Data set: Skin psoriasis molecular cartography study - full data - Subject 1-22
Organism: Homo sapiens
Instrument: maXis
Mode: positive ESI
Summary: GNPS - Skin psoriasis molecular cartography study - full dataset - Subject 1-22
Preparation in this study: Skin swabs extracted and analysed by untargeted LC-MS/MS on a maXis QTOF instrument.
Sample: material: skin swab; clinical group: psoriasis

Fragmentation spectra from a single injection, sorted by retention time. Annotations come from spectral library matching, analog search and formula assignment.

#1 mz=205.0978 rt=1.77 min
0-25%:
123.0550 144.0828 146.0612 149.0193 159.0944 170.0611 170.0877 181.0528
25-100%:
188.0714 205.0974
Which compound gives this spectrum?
Level 2: Tryptophan | C11H12N2O2 | [M+H]+ | c1ccc2[nH]cc(CC(N)C(=O)O)c2c1 The spectrum does not separate it from O=C(O)CNCc1c[nH]c2ccccc12.
Peak assignments: 170.0611 = C11H8NO+; 188.0714 = C11H10NO2+; 205.0974 = C11H13N2O2+ (precursor)

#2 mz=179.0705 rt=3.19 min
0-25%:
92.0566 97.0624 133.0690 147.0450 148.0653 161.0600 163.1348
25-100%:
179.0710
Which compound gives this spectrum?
Ion C10H11O3+, likely [M+H]+ of C10H10O3; structure open. Confidence 0.97.
Peak assignments: 147.0450 = C9H7O2+; 161.0600 = C10H9O2+; 179.0710 = C10H11O3+ (precursor)
Structure candidates for C10H10O3 [M+H]+, most likely first: 4-Methoxycinnamic acid, COc1ccc(C=CC(=O)O)cc1 (35%); Coniferyl aldehyde, COc1cc(C=CC=O)ccc1O (8%); 3-Methoxycinnamic acid, COc1cccc(C=CC(=O)O)c1 (5%); other (52%)

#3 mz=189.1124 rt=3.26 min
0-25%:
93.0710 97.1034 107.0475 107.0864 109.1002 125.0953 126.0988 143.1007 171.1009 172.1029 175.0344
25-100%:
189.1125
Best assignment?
Ion C9H17O4+, likely [M+H]+ of C9H16O4; structure open. Confidence 0.93.
Peak assignments: 93.0710 = C7H9+; 107.0864 = C8H11+; 109.1002 = C8H13+; 125.0953 = C8H13O+; 171.1009 = C9H15O3+; 189.1125 = C9H17O4+ (precursor)
Structure candidates for C9H16O4 [M+H]+, most likely first: Azelaic acid, O=C(O)CCCCCCCC(=O)O (38%); other (62%)

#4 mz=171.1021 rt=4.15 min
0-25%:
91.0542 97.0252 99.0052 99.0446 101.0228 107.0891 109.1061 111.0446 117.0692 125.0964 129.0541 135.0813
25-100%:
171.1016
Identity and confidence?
Ion C9H15O3+, likely [M+H]+ of C9H14O3; structure open. Confidence 0.91.
Peak assignments: 91.0542 = C7H7+; 99.0446 = C5H7O2+; 101.0228 = C4H5O3+; 111.0446 = C6H7O2+; 117.0692 = C9H9+; 125.0964 = C8H13O+; 129.0541 = C6H9O3+; 135.0813 = C9H11O+; 171.1016 = C9H15O3+ (precursor)

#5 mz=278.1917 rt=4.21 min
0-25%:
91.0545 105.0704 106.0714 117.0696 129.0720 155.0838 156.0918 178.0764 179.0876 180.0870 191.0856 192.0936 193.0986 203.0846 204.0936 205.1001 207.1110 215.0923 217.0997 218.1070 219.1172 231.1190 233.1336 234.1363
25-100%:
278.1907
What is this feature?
Ion formula C20H24N+; adduct and structure open. Confidence 1.00.
Peak assignments: 91.0545 = C7H7+; 105.0704 = C8H9+; 117.0696 = C9H9+; 178.0764 = C14H10+•; 191.0856 = C15H11+; 192.0936 = C15H12+•; 205.1001 = C16H13+; 233.1336 = C18H17+; 278.1907 = C20H24N+ (precursor)

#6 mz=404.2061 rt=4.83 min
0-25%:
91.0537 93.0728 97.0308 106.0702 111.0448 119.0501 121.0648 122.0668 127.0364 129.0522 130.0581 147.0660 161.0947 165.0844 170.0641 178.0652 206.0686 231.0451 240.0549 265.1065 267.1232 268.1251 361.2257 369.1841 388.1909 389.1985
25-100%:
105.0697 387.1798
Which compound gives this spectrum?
Ion C22H30NO6+, likely [M+NH4]+ of C22H26O6; structure open. Confidence 0.95.
Peak assignments: 105.0697 = C8H9+; 111.0448 = C6H7O2+; 119.0501 = C8H7O+; 121.0648 = C8H9O+; 147.0660 = C6H11O4+; 267.1232 = C14H19O5+; 387.1798 = C22H27O6+
Structure candidates for C22H26O6 [M+NH4]+, most likely first: Cc1ccc(C2OC3COC(c4ccc(C)cc4)OC3C(C(O)CO)O2)cc1 (47%); Cc1cccc(C2OC3COC(c4cccc(C)c4)OC3C(C(O)CO)O2)c1 (6%); Cc1ccccc1C1OC2COC(c3ccccc3C)OC2C(C(O)CO)O1 (5%); Cc1ccc(C2OCC(C3OC(c4ccc(C)cc4)OC3C(O)CO)O2)cc1 (4%); other (38%)

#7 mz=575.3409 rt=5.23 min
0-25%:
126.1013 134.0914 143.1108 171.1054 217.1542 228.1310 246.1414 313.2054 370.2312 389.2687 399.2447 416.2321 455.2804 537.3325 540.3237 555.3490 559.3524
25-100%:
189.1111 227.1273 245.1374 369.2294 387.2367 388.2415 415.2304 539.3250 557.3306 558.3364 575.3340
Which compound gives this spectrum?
Ion C29H51O11+, likely [M+H]+ of C29H50O11; structure open. Confidence 0.92.
Peak assignments: 189.1111 = C9H17O4+; 227.1273 = C12H19O4+; 245.1374 = C12H21O5+; 369.2294 = C20H33O6+; 387.2367 = C20H35O7+; 415.2304 = C21H35O8+; 455.2804 = C28H39O5+; 539.3250 = C29H47O9+; 557.3306 = C29H49O10+; 558.3364 = C29H50O10+•

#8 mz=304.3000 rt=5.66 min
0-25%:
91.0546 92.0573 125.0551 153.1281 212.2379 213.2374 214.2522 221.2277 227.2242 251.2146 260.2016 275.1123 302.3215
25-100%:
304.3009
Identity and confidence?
[M]+ of C21H38N: Benzododecinium, CCCCCCCCCCCC[N+](C)(C)Cc1ccccc1, or an isomer much like it. Class: Benzene and substituted derivatives. Confidence 0.94.
Peak assignments: 91.0546 = C7H7+; 212.2379 = C14H30N+; 214.2522 = C14H32N+; 221.2277 = C16H29+; 304.3009 = C21H38N+ (precursor)
Structure candidates for C21H38N [M]+, most likely first: Benzododecinium, CCCCCCCCCCCC[N+](C)(C)Cc1ccccc1 (94%); other (6%)

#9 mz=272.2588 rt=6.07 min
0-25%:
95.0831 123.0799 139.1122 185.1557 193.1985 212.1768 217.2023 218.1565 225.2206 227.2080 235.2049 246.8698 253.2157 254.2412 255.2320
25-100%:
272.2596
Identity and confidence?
Ion formula C16H34NO2+; adduct and structure open. Confidence 0.93.
Peak assignments: 123.0799 = C8H11O+; 139.1122 = C9H15O+; 225.2206 = C15H29O+; 255.2320 = C16H31O2+; 272.2596 = C16H34NO2+ (precursor)
Structure candidates, most likely first: Myristoyl Ethanolamide, CCCCCCCCCCCCCC(=O)NCCO as [M+H]+ (8%); 5-hexadecanolide, CCCCCCCCCCCC1CCCC(=O)O1 as [M+NH4]+ (6%); N-(2-hydroxyethyl)-4,4,6,6-tetramethyldecanamide, CCCCC(C)(C)CC(C)(C)CCC(=O)NCCO as [M+H]+ (4%); other (82%)

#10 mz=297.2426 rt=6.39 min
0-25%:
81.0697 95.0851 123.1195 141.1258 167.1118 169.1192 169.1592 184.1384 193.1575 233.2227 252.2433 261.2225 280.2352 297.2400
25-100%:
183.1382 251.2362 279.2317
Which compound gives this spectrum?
Ion formula C18H33O3+; adduct and structure open. Confidence 0.99.
Peak assignments: 95.0851 = C7H11+; 169.1592 = C11H21O+; 183.1382 = C11H19O2+; 251.2362 = C17H31O+; 261.2225 = C18H29O+; 279.2317 = C18H31O2+; 297.2400 = C18H33O3+ (precursor)

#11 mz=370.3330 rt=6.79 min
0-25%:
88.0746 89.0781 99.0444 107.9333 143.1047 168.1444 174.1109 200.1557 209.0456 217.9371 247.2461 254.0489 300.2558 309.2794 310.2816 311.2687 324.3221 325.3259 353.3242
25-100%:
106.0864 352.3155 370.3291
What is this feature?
Ion formula C22H44NO3+; adduct and structure open. Confidence 0.97.
Peak assignments: 88.0746 = C4H10NO+; 99.0444 = C5H7O2+; 106.0864 = C4H12NO2+; 200.1557 = C15H20+•; 309.2794 = C20H37O2+; 370.3291 = C22H44NO3+ (precursor)

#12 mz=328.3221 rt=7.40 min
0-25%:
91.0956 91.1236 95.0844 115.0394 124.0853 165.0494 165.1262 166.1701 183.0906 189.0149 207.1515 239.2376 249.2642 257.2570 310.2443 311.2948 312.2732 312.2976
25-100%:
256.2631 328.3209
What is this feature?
Ion formula C20H42NO2+; adduct and structure open. Confidence 0.94.
Peak assignments: 95.0844 = C7H11+; 165.1262 = C11H17O+; 239.2376 = C16H31O+; 256.2631 = C16H34NO+; 311.2948 = C20H39O2+; 328.3209 = C20H42NO2+ (precursor)
Structure candidates for C20H41NO2 [M+H]+, most likely first: N-(1-hydroxy-2-methylpropan-2-yl)hexadecanamide, CCCCCCCCCCCCCCCC(=O)NC(C)(C)CO (8%); N-(1-hydroxybutyl)hexadecanamide, CCCCCCCCCCCCCCCC(=O)NC(O)CCC (5%); (2-amino-2-methylpropyl) hexadecanoate, CCCCCCCCCCCCCCCC(=O)OCC(C)(C)N (4%); other (83%)

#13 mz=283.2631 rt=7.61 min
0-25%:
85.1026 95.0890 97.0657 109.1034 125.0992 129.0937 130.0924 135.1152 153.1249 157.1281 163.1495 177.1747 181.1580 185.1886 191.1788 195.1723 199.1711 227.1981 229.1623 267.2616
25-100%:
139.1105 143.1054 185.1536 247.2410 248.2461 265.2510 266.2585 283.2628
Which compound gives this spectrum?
Ion formula C18H35O2+; adduct and structure open. Confidence 1.00.
Peak assignments: 97.0657 = C6H9O+; 139.1105 = C9H15O+; 143.1054 = C8H15O2+; 181.1580 = C12H21O+; 185.1536 = C11H21O2+; 185.1886 = C12H25O+; 247.2410 = C18H31+; 265.2510 = C18H33O+; 283.2628 = C18H35O2+ (precursor)
Structure candidates for C18H34O2 [M+H]+, most likely first: 5-tetradecyloxolan-2-one, CCCCCCCCCCCCCCC1CCC(=O)O1 (10%); other (90%)

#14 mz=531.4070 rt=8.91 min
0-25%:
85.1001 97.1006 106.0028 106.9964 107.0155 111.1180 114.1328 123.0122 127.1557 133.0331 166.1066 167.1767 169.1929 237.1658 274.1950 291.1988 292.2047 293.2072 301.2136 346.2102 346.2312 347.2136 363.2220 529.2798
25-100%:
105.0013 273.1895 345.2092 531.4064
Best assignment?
C30H58O5S, [M+H]+: CCCCCCCCCCCCOC(=O)CCSCCC(=O)OCCCCCCC(O)CCCCC or an isomer (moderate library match). Chain, branch and double-bond positions are not determined.
Peak assignments: 85.1001 = C6H13+; 97.1006 = C7H13+; 105.0013 = C3H5O2S+; 111.1180 = C8H15+; 273.1895 = C15H29O2S+; 291.1988 = C15H31O3S+; 345.2092 = C18H33O4S+; 363.2220 = C18H35O5S+; 531.4064 = C30H59O5S+ (precursor)
